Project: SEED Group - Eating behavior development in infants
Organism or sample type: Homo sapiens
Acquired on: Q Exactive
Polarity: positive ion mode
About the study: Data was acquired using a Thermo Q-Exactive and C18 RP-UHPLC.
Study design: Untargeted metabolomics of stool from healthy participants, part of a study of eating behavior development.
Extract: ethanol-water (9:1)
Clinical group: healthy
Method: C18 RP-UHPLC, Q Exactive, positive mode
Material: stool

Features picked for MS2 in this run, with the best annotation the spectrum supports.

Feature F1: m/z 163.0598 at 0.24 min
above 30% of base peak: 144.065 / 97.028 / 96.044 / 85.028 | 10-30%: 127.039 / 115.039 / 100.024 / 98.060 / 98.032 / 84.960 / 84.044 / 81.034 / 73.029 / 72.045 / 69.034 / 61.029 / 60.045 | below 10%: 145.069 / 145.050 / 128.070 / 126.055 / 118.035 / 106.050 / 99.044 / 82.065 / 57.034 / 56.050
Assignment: The ion is C6H11O5+.
Annotated peaks: 145.050 = C6H9O4+ (H2O lost); 127.039 = C6H7O3+ (2 H2O lost); 115.039 = C5H7O3+ (CH4O2 lost); 99.044 = C5H7O2+ (CH2O2 + H2O lost); 97.028 = C5H5O2+ (CH6O3 lost); 85.028 = C4H5O2+ (C2H6O3 lost); 81.034 = C5H5O+ (CH6O4 lost); 73.029 = C3H5O2+ (C3H6O3 lost); 69.034 = C4H5O+ (C2H6O4 lost); 61.029 = C2H5O2+; 57.034 = C3H5O+

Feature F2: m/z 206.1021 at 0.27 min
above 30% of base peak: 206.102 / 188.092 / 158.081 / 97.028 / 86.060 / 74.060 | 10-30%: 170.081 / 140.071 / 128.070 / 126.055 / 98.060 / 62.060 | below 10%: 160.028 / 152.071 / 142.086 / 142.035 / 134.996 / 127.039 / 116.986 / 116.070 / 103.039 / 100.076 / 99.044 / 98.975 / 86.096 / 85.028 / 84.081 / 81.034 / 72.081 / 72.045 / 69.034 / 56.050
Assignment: The ion is C8H16NO5+. Class: Organooxygen compounds.
Annotated peaks: 206.102 = C8H16NO5+ precursor; 188.092 = C8H14NO4+ (H2O lost); 170.081 = C8H12NO3+ (2 H2O lost); 158.081 = C7H12NO3+ (CH4O2 lost); 152.071 = C8H10NO2+ (3 H2O lost); 142.086 = C7H12NO2+ (CH2O2 + H2O lost); 140.071 = C7H10NO2+ (CH6O3 lost); 128.070 = C6H10NO2+ (C2H6O3 lost); 127.039 = C6H7O3+ (C2H9NO2 lost); 126.055 = C6H8NO2+ (C2H8O3 lost); 116.070 = C5H10NO2+ (C3H6O3 lost); 103.039 = C4H7O3+; 100.076 = C5H10NO+; 99.044 = C5H7O2+; 98.060 = C5H8NO+; 97.028 = C5H5O2+; 86.096 = C5H12N+; 86.060 = C4H8NO+; 85.028 = C4H5O2+; 84.081 = C5H10N+; 81.034 = C5H5O+; 74.060 = C3H8NO+; 72.081 = C4H10N+; 72.045 = C3H6NO+; 69.034 = C4H5O+; 62.060 = C2H8NO+; 56.050 = C3H6N+

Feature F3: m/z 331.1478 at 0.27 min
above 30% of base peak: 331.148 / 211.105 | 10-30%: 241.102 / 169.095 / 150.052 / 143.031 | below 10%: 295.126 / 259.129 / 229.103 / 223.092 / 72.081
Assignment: Ion C12H24N2NaO7+, likely [M+Na]+ of C12H24N2O7; structure open.
Annotated peaks: 331.148 = C12H24N2NaO7+ precursor; 259.129 = C11H19N2O5+ (CH5NaO2 lost); 241.102 = C7H17N2O7+ (C5H7Na lost); 229.103 = C6H17N2O7+; 223.092 = C7H15N2O6+; 211.105 = C8H16N2NaO3+; 169.095 = C6H14N2NaO2+; 150.052 = C6H9NNaO2+; 143.031 = C4H8NaO4+; 72.081 = C4H10N+
Structure candidates for C12H24N2O7 [M+Na]+, most likely first: NC(CCCCNC(C=O)C(O)C(O)C(O)CO)C(=O)O (16%); NC(CCCCNC1OC(CO)C(O)C(O)C1O)C(=O)O (8%); NCCCCC(NC(C=O)C(O)C(O)C(O)CO)C(=O)O (in silico) (5%); Glucoselysine, NC(CCCCNC1C(O)OC(CO)C(O)C1O)C(=O)O (3%); none of these (68%)

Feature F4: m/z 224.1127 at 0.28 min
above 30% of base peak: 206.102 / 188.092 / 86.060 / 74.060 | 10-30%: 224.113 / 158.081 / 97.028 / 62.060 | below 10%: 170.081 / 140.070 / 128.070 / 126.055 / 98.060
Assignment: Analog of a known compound (CC(NC(C=O)C(O)C(O)C(O)CO)C(O)O); mass difference -30.0106, -CH2O. 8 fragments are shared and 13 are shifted. That gives C8H17NO6 ([M+H]+).
Annotated peaks: 224.113 = C8H18NO6+ precursor; 206.102 = C8H16NO5+ (H2O lost); 188.092 = C8H14NO4+ (2 H2O lost); 170.081 = C8H12NO3+ (3 H2O lost); 158.081 = C7H12NO3+ (CH6O3 lost); 140.070 = C7H10NO2+ (CH8O4 lost); 128.070 = C6H10NO2+ (C2H8O4 lost); 126.055 = C6H8NO2+ (C2H10O4 lost); 98.060 = C5H8NO+; 97.028 = C5H5O2+; 86.060 = C4H8NO+; 74.060 = C3H8NO+; 62.060 = C2H8NO+

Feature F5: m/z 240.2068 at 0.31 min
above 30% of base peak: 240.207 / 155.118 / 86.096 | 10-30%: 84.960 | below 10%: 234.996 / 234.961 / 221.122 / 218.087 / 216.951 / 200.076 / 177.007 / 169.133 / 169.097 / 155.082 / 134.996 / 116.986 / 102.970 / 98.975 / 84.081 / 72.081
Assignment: The ion is C13H26N3O+. Another ion of the same compound would help confirm this.
Annotated peaks: 240.207 = C13H26N3O+ precursor; 169.133 = C9H17N2O+ (C4H9N lost); 155.118 = C8H15N2O+ (C5H11N lost); 86.096 = C5H12N+; 84.081 = C5H10N+; 72.081 = C4H10N+

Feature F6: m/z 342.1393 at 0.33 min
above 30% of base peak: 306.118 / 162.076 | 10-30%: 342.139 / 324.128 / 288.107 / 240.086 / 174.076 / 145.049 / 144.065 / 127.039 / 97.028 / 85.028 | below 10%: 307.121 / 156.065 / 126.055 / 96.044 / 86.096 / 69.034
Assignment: Ion C12H24NO10+, likely [M+H]+ of C12H23NO10; structure open.
Annotated peaks: 342.139 = C12H24NO10+ precursor; 324.128 = C12H22NO9+ (H2O lost); 306.118 = C12H20NO8+ (2 H2O lost); 288.107 = C12H18NO7+ (3 H2O lost); 240.086 = C11H14NO5+; 174.076 = C7H12NO4+; 162.076 = C6H12NO4+; 156.065 = C7H10NO3+; 145.049 = C6H9O4+; 144.065 = C6H10NO3+; 127.039 = C6H7O3+; 126.055 = C6H8NO2+; 97.028 = C5H5O2+; 96.044 = C5H6NO+; 86.096 = C5H12N+; 85.028 = C4H5O2+; 69.034 = C4H5O+

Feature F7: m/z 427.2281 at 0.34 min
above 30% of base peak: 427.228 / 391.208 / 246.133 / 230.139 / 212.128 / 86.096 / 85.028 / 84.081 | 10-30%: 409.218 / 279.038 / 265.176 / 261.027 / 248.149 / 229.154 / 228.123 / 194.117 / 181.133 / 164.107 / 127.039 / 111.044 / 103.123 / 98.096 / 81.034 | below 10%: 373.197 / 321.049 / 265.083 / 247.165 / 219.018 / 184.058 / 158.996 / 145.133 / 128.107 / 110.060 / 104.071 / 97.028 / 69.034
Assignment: Ion C17H35N2O10+, likely [M+H]+ of C17H34N2O10; structure open. Class: Organooxygen compounds.
Annotated peaks: 427.228 = C17H35N2O10+ precursor; 409.218 = C17H33N2O9+ (H2O lost); 391.208 = C17H31N2O8+ (2 H2O lost); 373.197 = C17H29N2O7+ (3 H2O lost); 265.176 = C11H25N2O5+; 248.149 = C11H22NO5+; 247.165 = C11H23N2O4+; 246.133 = C11H20NO5+; 230.139 = C11H20NO4+; 229.154 = C11H21N2O3+; 228.123 = C11H18NO4+; 212.128 = C11H18NO3+; 194.117 = C11H16NO2+; 181.133 = C10H17N2O+; 164.107 = C10H14NO+; 145.133 = C7H17N2O+; 128.107 = C7H14NO+; 127.039 = C6H7O3+; 111.044 = C6H7O2+; 110.060 = C6H8NO+; 104.071 = C4H10NO2+; 103.123 = C5H15N2+; 98.096 = C6H12N+; 97.028 = C5H5O2+; 86.096 = C5H12N+; 85.028 = C4H5O2+; 84.081 = C5H10N+; 81.034 = C5H5O+; 69.034 = C4H5O+

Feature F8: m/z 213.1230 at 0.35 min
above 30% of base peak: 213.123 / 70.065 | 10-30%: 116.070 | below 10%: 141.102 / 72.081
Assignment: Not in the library, but it fragments like H-Pro-Val-OH (CC(C)C(NC(=O)C1CCCN1)C(=O)O) offset by -2.0157 = -H2. 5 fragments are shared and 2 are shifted. So [M+H]+ of C10H16N2O3. Most simply two fewer hydrogens (one more ring or double bond), position undetermined. Treat the relationship as a lead only.
Annotated peaks: 213.123 = C10H17N2O3+ precursor; 141.102 = C7H13N2O+ (C3H4O2 lost); 116.070 = C5H10NO2+ (C5H7NO lost); 72.081 = C4H10N+; 70.065 = C4H8N+

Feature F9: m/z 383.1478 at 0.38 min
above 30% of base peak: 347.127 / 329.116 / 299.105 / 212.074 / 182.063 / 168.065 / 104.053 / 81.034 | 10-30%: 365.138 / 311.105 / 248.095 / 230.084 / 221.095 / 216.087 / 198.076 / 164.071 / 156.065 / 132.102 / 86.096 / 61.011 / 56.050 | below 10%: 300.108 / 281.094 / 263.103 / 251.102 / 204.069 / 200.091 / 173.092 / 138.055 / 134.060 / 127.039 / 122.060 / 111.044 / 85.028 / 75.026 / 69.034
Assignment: Ion C14H27N2O8S+, likely [M+H]+ of C14H26N2O8S; structure open.
Annotated peaks: 365.138 = C14H25N2O7S+ (H2O lost); 347.127 = C14H23N2O6S+ (2 H2O lost); 329.116 = C14H21N2O5S+ (3 H2O lost); 311.105 = C14H19N2O4S+ (H8O4 lost); 299.105 = C13H19N2O4S+ (CH8O4 lost); 281.094 = C13H17N2O3S+; 263.103 = C13H15N2O4+; 251.102 = C12H15N2O4+; 248.095 = C10H18NO4S+; 230.084 = C10H16NO3S+; 221.095 = C8H17N2O3S+; 216.087 = C9H14NO5+; 204.069 = C8H14NO3S+; 200.091 = C9H14NO4+; 198.076 = C9H12NO4+; 182.063 = C9H12NOS+; 173.092 = C7H13N2O3+; 168.065 = C8H10NO3+; 164.071 = C9H10NO2+; 156.065 = C7H10NO3+; 138.055 = C7H8NO2+; 134.060 = C8H8NO+; 132.102 = C6H14NO2+; 127.039 = C6H7O3+; 122.060 = C7H8NO+; 111.044 = C6H7O2+; 104.053 = C4H10NS+; 86.096 = C5H12N+; 85.028 = C4H5O2+; 81.034 = C5H5O+; 75.026 = C3H7S+; 69.034 = C4H5O+; 61.011 = C2H5S+; 56.050 = C3H6N+
Structure candidates for C14H26N2O8S [M+H]+, most likely first: CSCCC(NCC(=O)C(O)C(O)C(O)CO)C(=O)NC(C)C(=O)O (in silico) (9%); CSCCC(NC(=O)C(C)NCC(=O)C(O)C(O)C(O)CO)C(=O)O (in silico) (3%); none of these (88%)

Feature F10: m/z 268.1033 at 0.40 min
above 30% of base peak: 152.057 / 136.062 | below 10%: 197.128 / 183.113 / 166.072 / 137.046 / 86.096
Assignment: Ion C10H14N5O4+, likely [M+H]+ of C10H13N5O4; structure open.
Annotated peaks: 166.072 = C6H8N5O+; 152.057 = C5H6N5O+; 137.046 = C5H5N4O+; 136.062 = C5H6N5+
Structure candidates for C10H13N5O4 [M+H]+, most likely first: 2'-Deoxyguanosine, N=c1nc(O)c2ncn(C3CC(O)C(CO)O3)c2[nH]1 (14%); none of these (86%)

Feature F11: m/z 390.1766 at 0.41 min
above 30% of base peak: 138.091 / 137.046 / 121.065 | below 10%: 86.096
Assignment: The ion is C18H24N5O5+.
Annotated peaks: 138.091 = C8H12NO+; 137.046 = C5H5N4O+; 121.065 = C8H9O+; 86.096 = C5H12N+

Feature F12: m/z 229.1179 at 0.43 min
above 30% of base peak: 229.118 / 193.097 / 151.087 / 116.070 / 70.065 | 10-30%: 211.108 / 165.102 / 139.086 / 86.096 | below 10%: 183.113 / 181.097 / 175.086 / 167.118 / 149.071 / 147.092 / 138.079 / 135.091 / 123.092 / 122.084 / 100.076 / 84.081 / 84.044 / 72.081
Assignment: Ion C10H17N2O4+, likely [M+H]+ of C10H16N2O4; structure open.
Annotated peaks: 229.118 = C10H17N2O4+ precursor; 211.108 = C10H15N2O3+ (H2O lost); 193.097 = C10H13N2O2+ (2 H2O lost); 183.113 = C9H15N2O2+ (CH2O2 lost); 181.097 = C9H13N2O2+ (CH4O2 lost); 175.086 = C10H11N2O+ (3 H2O lost); 167.118 = C9H15N2O+ (CH2O3 lost); 165.102 = C9H13N2O+ (CH2O2 + H2O lost); 151.087 = C8H11N2O+ (C2H6O3 lost); 149.071 = C8H9N2O+ (C2H8O3 lost); 147.092 = C9H11N2+ (CH6O4 lost); 139.086 = C7H11N2O+ (C3H6O3 lost); 135.091 = C8H11N2+ (C2H6O4 lost); 123.092 = C7H11N2+; 116.070 = C5H10NO2+; 100.076 = C5H10NO+; 86.096 = C5H12N+; 84.081 = C5H10N+; 84.044 = C4H6NO+; 72.081 = C4H10N+; 70.065 = C4H8N+
